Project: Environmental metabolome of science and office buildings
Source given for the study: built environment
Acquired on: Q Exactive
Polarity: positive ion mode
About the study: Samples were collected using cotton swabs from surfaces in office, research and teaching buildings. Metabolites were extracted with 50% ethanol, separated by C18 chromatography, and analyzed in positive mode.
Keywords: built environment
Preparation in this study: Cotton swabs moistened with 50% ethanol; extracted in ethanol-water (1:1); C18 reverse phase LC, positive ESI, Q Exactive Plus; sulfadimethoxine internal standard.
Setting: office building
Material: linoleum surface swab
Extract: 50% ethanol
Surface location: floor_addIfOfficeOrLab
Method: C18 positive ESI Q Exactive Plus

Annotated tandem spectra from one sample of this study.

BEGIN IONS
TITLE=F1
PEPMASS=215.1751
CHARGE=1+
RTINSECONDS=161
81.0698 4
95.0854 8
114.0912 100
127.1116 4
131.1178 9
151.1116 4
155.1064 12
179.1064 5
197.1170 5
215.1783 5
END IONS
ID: Likely formula C11H22N2O2 ([M+H]+, ion C11H23N2O2+). Confidence 0.93.
Annotated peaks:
81.0698 C6H9+ (C5H14N2O2 lost)
95.0854 C7H11+ (C4H12N2O2 lost)
114.0912 C6H12NO+ (C5H11NO lost)
127.1116 C8H15O+ (C3H8N2O lost)
131.1178 C6H15N2O+ (C5H8O lost)
151.1116 C10H15O+ (CH8N2O lost)
155.1064 C9H15O2+ (C2H8N2 lost)

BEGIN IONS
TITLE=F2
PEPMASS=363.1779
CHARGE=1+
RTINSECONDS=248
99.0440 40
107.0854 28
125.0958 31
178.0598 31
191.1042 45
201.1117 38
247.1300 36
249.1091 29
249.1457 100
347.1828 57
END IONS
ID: Composition C18H28NaO6+; not identified further. Another ion of the same compound would help confirm this. Confidence 0.91.
Annotated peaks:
99.0440 C5H7O2+
107.0854 C8H11+
125.0958 C8H13O+
191.1042 C10H16NaO2+ (C8H12O4 lost)
201.1117 C10H17O4+ (C8H11NaO2 lost)
247.1300 C13H20NaO3+ (C5H8O3 lost)
249.1091 C12H18NaO4+ (C6H10O2 lost)
249.1457 C13H22NaO3+ (C5H6O3 lost)

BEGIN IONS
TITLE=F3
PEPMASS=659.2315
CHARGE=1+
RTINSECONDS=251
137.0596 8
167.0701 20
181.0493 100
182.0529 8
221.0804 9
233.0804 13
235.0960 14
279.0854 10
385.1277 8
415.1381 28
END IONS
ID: Likely formula C33H38O14 ([M+H]+, ion C33H39O14+). Class: Furanoid lignans. Confidence 0.98.
Annotated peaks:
137.0596 C8H9O2+
167.0701 C9H11O3+
181.0493 C9H9O4+
221.0804 C12H13O4+
233.0804 C13H13O4+
235.0960 C13H15O4+
279.0854 C14H15O6+
385.1277 C21H21O7+
415.1381 C22H23O8+

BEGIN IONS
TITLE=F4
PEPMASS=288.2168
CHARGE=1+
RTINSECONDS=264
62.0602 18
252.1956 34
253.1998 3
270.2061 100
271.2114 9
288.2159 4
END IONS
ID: Composition C15H30NO4+; not identified further. Confidence 1.00.
Annotated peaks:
62.0602 C2H8NO+
252.1956 C15H26NO2+ (2 H2O lost)
270.2061 C15H28NO3+ (H2O lost)
288.2159 precursor

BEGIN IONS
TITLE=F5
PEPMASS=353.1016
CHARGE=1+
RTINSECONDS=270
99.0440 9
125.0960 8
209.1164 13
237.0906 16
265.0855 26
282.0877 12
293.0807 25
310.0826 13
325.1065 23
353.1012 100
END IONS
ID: Composition C20H17O6+; not identified further. Confidence 1.00.
Annotated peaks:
99.0440 C5H7O2+
237.0906 C16H13O2+ (C4H4O4 lost)
265.0855 C17H13O3+ (C3H4O3 lost)
282.0877 C17H14O4+•
293.0807 C18H13O4+ (C2H4O2 lost)
310.0826 C18H14O5+•
325.1065 C19H17O5+ (CO lost)
353.1012 precursor

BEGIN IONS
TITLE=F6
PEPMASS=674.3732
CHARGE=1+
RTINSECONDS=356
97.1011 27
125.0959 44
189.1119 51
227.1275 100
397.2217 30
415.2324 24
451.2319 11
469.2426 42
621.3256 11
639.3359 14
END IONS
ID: Composition C33H56NO13+; not identified further. Another ion of the same compound would help confirm this. Confidence 0.91.
Annotated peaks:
97.1011 C7H13+
125.0959 C8H13O+
189.1119 C9H17O4+
227.1275 C12H19O4+
397.2217 C21H33O7+
415.2324 C21H35O8+
451.2319 C24H35O8+
469.2426 C24H37O9+
621.3256 C33H49O11+ (2 H2O + NH3 lost)
639.3359 C33H51O12+ (H2O + NH3 lost)

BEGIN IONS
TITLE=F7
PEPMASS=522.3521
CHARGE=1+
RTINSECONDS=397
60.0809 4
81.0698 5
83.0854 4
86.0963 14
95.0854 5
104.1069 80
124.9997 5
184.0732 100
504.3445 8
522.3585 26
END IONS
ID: Composition C26H53NO7P+; not identified further. Class: Glycerophospholipids. Confidence 1.00.
Annotated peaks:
60.0809 C3H10N+
81.0698 C6H9+
83.0854 C6H11+
86.0963 C5H12N+
95.0854 C7H11+
104.1069 C5H14NO+
124.9997 C2H6O4P+
184.0732 C5H15NO4P+
504.3445 C26H51NO6P+ (H2O lost)
522.3585 precursor

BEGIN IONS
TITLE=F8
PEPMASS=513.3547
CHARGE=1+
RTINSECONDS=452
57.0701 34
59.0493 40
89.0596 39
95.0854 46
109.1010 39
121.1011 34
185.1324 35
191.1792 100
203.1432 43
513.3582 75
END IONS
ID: C32H49O5+ fits the precursor and fragments; [M+H]+ of C32H48O5. Structure not assigned.
Annotated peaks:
57.0701 C4H9+
59.0493 C3H7O+
95.0854 C7H11+
109.1010 C8H13+
121.1011 C9H13+
185.1324 C14H17+
191.1792 C14H23+
203.1432 C14H19O+
513.3582 precursor

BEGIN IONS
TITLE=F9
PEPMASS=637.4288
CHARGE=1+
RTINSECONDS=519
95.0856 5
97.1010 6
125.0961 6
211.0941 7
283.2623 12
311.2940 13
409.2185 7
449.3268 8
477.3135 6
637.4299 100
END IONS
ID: Likely formula C34H62O9 ([M+Na]+, ion C34H62NaO9+). Class: Fatty Acyls. Confidence 0.93.
Annotated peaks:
95.0856 C7H11+
97.1010 C7H13+
125.0961 C8H13O+
211.0941 C9H16NaO4+
283.2623 C18H35O2+
311.2940 C20H39O2+
409.2185 C20H34NaO7+
449.3268 C27H45O5+ (C7H17NaO4 lost)
637.4299 precursor

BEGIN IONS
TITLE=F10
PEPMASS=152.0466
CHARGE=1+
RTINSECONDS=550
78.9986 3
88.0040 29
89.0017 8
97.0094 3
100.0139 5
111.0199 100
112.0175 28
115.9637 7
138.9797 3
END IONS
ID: Not annotated.

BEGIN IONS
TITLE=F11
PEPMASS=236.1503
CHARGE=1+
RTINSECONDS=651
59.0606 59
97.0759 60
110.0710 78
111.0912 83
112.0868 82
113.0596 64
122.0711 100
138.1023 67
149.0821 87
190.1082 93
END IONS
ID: Best ion formula, uncertain: C11H18N5O+. Another ion of the same compound would help confirm this. Confidence 0.75.
Annotated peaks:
59.0606 C2H7N2+ (C9H11N3O lost)
97.0759 C5H9N2+ (C6H9N3O lost)
110.0710 C5H8N3+ (C6H10N2O lost)
111.0912 C6H11N2+ (C5H7N3O lost)
112.0868 C5H10N3+ (C6H8N2O lost)
122.0711 C6H8N3+ (C5H10N2O lost)
138.1023 C7H12N3+ (C4H6N2O lost)
149.0821 C7H9N4+ (C4H9NO lost)
190.1082 C9H12N5+ (C2H6O lost)

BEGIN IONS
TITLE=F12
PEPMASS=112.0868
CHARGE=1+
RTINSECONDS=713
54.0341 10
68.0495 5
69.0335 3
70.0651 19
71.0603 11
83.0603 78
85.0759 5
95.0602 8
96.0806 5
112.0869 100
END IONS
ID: Composition C5H10N3+; not identified further. Confidence 1.00.
Annotated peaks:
54.0341 C3H4N+ (C2H6N2 lost)
68.0495 C4H6N+ (CH4N2 lost)
70.0651 C4H8N+ (CH2N2 lost)
71.0603 C3H7N2+ (C2H3N lost)
83.0603 C4H7N2+ (CH3N lost)
85.0759 C4H9N2+ (HCN lost)
95.0602 C5H7N2+ (NH3 lost)
112.0869 precursor
